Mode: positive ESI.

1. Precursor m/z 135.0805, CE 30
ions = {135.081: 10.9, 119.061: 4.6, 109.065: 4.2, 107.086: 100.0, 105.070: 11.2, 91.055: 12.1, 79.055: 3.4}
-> Peaks explained: 107.086 C8H11+, 105.070 C8H9+, 91.055 C7H7+. The ion is C9H11O+. Estimated probability 1.00. Retention 0.5 min.

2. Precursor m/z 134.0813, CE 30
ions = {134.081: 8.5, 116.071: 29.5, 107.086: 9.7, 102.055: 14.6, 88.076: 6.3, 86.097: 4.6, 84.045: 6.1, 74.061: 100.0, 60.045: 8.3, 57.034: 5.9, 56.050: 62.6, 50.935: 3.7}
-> Fragment formulas: 74.061 C3H8NO+, 56.050 C3H6N+. Ion C5H12NO3+, likely [M+H]+ of C5H11NO3; structure open. Likely class: Carboxylic acids and derivatives. Estimated probability 0.95. Retention 1.1 min.
Structure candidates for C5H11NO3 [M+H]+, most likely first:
methyl (2S)-2-amino-4-hydroxybutanoate, COC(=O)C(N)CCO (in silico), p=0.13
methyl (2S,3S)-2-amino-3-hydroxybutanoate, COC(=O)C(N)C(C)O, p=0.05
not listed, p=0.82

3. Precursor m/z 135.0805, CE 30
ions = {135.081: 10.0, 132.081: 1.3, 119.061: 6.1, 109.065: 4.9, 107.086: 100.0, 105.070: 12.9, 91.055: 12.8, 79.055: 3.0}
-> The ion is C9H11O+. Estimated probability 1.00. Retention 1.0 min.

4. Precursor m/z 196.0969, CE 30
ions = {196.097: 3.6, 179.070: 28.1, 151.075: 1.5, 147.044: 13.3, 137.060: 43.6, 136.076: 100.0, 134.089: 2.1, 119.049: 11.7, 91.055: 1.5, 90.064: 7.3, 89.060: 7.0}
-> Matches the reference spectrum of Tyrosine methyl ester. Formula C10H13NO3, ion [M+H]+, structure C(c1ccc(O)cc1)C(N)C(=O)OC. Retention 0.9 min.

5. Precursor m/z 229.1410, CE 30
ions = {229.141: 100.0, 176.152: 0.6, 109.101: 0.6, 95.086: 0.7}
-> C10H22O4, seen as [M+Na]+; assigned to Triethylene glycol monobutyl ether, CCCCOCCOCCOCCO. Likely class: Organooxygen compounds. Another ion of the same compound would help confirm this. Estimated probability 0.92. Retention 0.5 min.

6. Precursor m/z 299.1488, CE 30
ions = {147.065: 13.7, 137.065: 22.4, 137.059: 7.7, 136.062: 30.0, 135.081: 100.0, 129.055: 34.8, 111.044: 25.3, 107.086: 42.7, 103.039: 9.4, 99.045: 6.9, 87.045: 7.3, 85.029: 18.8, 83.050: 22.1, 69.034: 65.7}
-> Fragments: 135.081 C9H11O+, 69.034 C4H5O+. Ion C15H23O6+, likely [M+H]+ of C15H22O6; structure open. Estimated probability 0.98. Retention 1.0 min.
Structure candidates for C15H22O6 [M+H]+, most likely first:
Cc1ccc(C2OCC(O)C(C(O)C(O)CO)O2)cc1C, p=0.14
Cc1ccc(C2OC(CO)C(O)C(C(O)CO)O2)cc1C, p=0.11
Cc1ccc(C2OCC(O)C(C(O)C(O)CO)O2)c(C)c1, p=0.05
not listed, p=0.70

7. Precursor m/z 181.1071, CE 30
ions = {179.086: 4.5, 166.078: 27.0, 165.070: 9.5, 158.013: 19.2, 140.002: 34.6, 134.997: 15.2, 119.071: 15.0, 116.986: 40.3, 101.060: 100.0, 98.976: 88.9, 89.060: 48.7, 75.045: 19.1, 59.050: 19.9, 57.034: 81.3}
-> Assigned ions: 101.060 C5H9O2+, 57.034 C3H5O+. Ion C7H17O5+, likely [M+H]+ of C7H16O5; structure open. Estimated probability 0.99. Retention 1.1 min.
Structure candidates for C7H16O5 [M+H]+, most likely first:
3-[2-(2-hydroxyethoxy)ethoxy]propane-1,2-diol, OCCOCCOCC(O)CO (in silico), p=0.15
1,3-bis(2-hydroxyethoxy)propan-2-ol, OCCOCC(O)COCCO, p=0.11
2,3-bis(2-hydroxyethoxy)propan-1-ol, OCCOCC(CO)OCCO, p=0.04
not listed, p=0.70

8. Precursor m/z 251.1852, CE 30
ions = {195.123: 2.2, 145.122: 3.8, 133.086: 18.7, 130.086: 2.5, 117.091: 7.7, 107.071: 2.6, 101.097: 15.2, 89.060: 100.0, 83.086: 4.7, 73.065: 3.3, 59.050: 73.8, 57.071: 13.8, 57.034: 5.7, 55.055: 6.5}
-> Peaks explained: 133.086 C6H13O3+, 117.091 C6H13O2+, 101.097 C6H13O+, 89.060 C4H9O2+, 59.050 C3H7O+, 57.071 C4H9+. Ion C12H27O5+, likely [M+H]+ of C12H26O5; structure open. Likely class: Organooxygen compounds. Estimated probability 0.99. Retention 0.6 min.
Structure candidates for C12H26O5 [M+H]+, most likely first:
Tetraethyleneglycol monobutyl ether, CCCCOCCOCCOCCOCCO, p=0.24
not listed, p=0.76

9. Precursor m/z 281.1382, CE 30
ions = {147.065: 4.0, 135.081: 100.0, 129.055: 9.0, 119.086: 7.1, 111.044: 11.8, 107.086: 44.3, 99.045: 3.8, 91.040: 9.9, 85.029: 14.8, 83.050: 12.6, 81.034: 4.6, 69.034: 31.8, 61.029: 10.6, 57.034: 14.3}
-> The ion is C15H21O5+. Estimated probability 1.00. Retention 0.5 min.
Structure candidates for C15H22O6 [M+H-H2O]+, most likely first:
Cc1ccc(C2OC(CO)C(O)C(C(O)CO)O2)cc1C, p=0.27
Cc1ccc(C2OCC(O)C(C(O)C(O)CO)O2)cc1C, p=0.09
Cc1ccc(C2OCC(O)C(C(O)C(O)CO)O2)c(C)c1, p=0.07
not listed, p=0.57

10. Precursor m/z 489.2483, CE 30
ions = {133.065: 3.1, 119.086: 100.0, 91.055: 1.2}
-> The ion is C27H37O8+. Estimated probability 0.93. Retention 0.6 min.

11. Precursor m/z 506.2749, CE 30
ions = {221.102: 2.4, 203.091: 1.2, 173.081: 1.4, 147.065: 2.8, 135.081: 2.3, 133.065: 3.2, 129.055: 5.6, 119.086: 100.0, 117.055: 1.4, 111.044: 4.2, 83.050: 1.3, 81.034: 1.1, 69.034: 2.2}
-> Tentative composition C27H40NO8+. Estimated probability 0.82. Retention 0.6 min.

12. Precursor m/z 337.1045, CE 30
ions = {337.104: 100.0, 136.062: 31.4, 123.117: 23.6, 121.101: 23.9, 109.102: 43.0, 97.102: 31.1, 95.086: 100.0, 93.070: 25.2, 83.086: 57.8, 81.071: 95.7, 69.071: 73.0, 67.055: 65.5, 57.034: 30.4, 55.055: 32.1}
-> Ion C15H22KO6+, likely [M+K]+ of C15H22O6; structure open. Another ion of the same compound would help confirm this. Estimated probability 0.92. Retention 1.0 min.

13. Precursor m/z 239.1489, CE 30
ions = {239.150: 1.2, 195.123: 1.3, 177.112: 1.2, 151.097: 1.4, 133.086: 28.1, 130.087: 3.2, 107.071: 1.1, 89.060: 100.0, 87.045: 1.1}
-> The ion is C10H23O6+. Likely class: Organooxygen compounds. Estimated probability 1.00. Retention 0.9 min.

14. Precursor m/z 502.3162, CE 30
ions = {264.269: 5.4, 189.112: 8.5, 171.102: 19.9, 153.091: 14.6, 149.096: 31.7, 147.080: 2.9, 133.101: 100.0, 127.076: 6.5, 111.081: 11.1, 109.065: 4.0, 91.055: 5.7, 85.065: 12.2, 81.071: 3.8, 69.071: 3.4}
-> C29H40O6, [M+NH4]+: CCCc1ccc(C2OC(C(O)CO)C3OC(c4ccc(CCC)cc4)OC(CCC)C3O2)cc1 or an isomer (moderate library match). Retention 0.5 min.

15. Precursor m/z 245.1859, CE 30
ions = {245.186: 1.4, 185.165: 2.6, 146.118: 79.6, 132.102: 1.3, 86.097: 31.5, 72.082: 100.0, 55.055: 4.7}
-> Ion C12H25N2O3+, likely [M+H]+ of C12H24N2O3; structure open. Likely class: Carboxylic acids and derivatives. Estimated probability 1.00. Retention 0.8 min.

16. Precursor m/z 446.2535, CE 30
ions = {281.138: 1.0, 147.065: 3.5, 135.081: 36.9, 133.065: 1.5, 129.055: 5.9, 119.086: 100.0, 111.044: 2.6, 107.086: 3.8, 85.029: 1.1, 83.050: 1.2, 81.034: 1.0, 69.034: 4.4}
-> The ion is C25H36NO6+. Estimated probability 1.00. Retention 0.7 min.

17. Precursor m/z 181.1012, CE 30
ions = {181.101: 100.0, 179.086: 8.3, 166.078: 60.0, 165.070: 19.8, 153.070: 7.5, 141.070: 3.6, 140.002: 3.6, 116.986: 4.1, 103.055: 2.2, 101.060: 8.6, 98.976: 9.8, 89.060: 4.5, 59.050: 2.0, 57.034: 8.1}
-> Fragment formulas: 165.070 C13H9+, 153.070 C12H9+, 141.070 C11H9+. The ion is C14H13+. Estimated probability 1.00. Retention 0.9 min.

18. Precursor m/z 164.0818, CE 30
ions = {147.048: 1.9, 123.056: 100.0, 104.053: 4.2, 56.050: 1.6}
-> The ion is C8H10N3O+. Estimated probability 0.98. Retention 0.7 min.

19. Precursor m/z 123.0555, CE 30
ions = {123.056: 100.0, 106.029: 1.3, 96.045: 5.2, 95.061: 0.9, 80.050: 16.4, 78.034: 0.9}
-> The ion is C6H7N2O+. Likely class: Pyridines and derivatives. Estimated probability 1.00. Retention 0.1 min.

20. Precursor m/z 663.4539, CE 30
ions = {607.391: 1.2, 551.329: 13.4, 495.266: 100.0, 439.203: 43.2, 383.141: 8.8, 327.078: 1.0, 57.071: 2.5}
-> Not annotated. Retention 1.0 min.

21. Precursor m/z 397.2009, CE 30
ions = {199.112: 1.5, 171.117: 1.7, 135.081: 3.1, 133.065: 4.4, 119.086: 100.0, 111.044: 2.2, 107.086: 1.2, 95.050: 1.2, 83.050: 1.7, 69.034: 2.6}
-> Main product ions: 133.065 C9H9O+, 119.086 C9H11+. The ion is C24H29O5+. Estimated probability 0.96. Retention 0.5 min.

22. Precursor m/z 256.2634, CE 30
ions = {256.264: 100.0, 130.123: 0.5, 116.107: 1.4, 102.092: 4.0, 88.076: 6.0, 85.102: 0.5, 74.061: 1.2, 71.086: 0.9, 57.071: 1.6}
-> Neutral formula C16H33NO ([M+H]+); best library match Palmitamide, SMILES CCCCCCCCCCCCCCCC(N)=O. Lipid shorthand: FA 16:0 amide. The spectrum does not place double bonds or branches. Belongs to Fatty Acyls. Retention 0.5 min.

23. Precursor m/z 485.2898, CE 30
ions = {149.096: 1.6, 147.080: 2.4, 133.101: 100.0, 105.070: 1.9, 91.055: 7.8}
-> C29H40O6, [M+H]+: CCCc1ccc(C2OC(C(O)CO)C3OC(c4ccc(CCC)cc4)OC(CCC)C3O2)cc1 or an isomer (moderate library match). Belongs to Benzene and substituted derivatives. Retention 0.5 min.

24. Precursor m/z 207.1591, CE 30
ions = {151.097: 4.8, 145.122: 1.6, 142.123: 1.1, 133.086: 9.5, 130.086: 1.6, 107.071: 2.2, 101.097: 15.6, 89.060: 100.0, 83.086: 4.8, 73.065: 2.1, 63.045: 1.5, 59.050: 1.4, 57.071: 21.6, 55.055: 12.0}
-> Fragments: 101.097 C6H13O+, 89.060 C4H9O2+, 57.071 C4H9+. C10H22O4, seen as [M+H]+; assigned to Triethylene glycol monobutyl ether, CCCCOCCOCCOCCO. Likely class: Organooxygen compounds. Estimated probability 0.92. Retention 0.5 min.
Structure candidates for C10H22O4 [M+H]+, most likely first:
Triethylene glycol monobutyl ether, CCCCOCCOCCOCCO, p=0.92
not listed, p=0.08

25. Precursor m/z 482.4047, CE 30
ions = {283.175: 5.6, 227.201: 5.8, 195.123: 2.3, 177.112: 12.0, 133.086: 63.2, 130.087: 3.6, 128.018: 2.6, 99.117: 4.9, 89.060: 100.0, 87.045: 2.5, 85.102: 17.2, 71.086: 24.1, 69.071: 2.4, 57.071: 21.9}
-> Ion C25H56NO7+, likely [M+NH4]+ of C25H52O7; structure open. Likely class: Organooxygen compounds. Estimated probability 0.99. Retention 0.6 min.
Structure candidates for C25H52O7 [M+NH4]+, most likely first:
CCCCCCCCCCCCCOCCOCCOCCOCCOCCOCCO, p=0.30
CC(C)CCCCCCCCCCOCCOCCOCCOCCOCCOCCO, p=0.11
not listed, p=0.59

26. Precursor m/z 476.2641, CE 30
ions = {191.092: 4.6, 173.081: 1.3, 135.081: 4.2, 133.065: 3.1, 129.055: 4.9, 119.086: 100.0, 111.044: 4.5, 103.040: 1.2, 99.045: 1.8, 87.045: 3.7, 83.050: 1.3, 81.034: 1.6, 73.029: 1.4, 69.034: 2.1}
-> Tentative composition C26H38NO7+. Estimated probability 0.61. Retention 0.5 min.

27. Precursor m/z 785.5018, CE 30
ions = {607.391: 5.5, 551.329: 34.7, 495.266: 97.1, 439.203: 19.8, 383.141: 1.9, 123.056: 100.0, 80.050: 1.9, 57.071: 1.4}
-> Not annotated. Retention 0.9 min.

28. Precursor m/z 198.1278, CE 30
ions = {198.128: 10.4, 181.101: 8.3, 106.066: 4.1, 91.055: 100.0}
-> The ion is C14H16N+. Likely class: Benzene and substituted derivatives. Estimated probability 1.00. Retention 1.0 min.

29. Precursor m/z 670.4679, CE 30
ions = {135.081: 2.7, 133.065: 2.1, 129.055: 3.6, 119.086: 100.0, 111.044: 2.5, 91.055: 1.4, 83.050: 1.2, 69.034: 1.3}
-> Tentative composition C40H64NO7+. Estimated probability 0.77. Retention 0.4 min.

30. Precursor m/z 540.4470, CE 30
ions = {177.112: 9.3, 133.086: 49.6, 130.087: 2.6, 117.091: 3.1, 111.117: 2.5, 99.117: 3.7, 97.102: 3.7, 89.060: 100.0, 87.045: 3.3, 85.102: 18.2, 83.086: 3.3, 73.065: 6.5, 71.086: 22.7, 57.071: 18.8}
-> Peaks explained: 85.102 C6H13+, 73.065 C4H9O+, 71.086 C5H11+, 57.071 C4H9+. Ion C28H62NO8+, likely [M+NH4]+ of C28H58O8; structure open. Likely class: Organooxygen compounds. Estimated probability 0.98. Retention 0.6 min.
Structure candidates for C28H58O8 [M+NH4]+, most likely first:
CCCCCCCCCCCCCCOCCOCCOCCOCCOCCOCCOCCO, p=0.48
not listed, p=0.52

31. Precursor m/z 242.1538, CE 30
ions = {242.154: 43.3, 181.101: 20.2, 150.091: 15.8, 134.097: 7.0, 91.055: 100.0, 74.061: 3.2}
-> The ion is C16H20NO+. Likely class: Benzene and substituted derivatives. Estimated probability 1.00. Retention 0.5 min.

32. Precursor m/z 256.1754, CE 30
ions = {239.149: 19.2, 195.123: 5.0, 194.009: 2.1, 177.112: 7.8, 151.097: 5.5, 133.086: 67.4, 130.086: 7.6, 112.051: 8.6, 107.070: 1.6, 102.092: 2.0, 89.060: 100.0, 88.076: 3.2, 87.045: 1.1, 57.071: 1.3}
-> C10H22O6, seen as [M+NH4]+; assigned to pentaethylene glycol, OCCOCCOCCOCCOCCO. Likely class: Organooxygen compounds. Estimated probability 0.90. Retention 0.9 min.
Structure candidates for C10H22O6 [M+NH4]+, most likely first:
pentaethylene glycol, OCCOCCOCCOCCOCCO, p=0.90
not listed, p=0.10

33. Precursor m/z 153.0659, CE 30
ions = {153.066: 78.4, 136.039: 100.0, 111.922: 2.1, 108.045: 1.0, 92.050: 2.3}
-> Ion C7H9N2O2+, likely [M+H]+ of C7H8N2O2; structure open. Estimated probability 0.95. Retention 1.1 min.
Structure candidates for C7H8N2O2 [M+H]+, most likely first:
N1-Methyl-4-pyridone-3-carboxamide, Cn1ccc(=O)c(C(N)=O)c1, p=0.38
not listed, p=0.62

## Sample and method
Sample origin: Mus musculus
MS platform: Thermo Q Exactive HF-X Orbitrap
Run details: treatment: fasting 18 h; genotype: hepatic Pptc7 knockout; extract: acetonitrile/methanol/water 4/4/2; method: HILIC positive mode; material: Liver; chromatography: HILIC; Merck ZIC-HILIC (2.1x100 mm, 3.5 μm)
Dataset: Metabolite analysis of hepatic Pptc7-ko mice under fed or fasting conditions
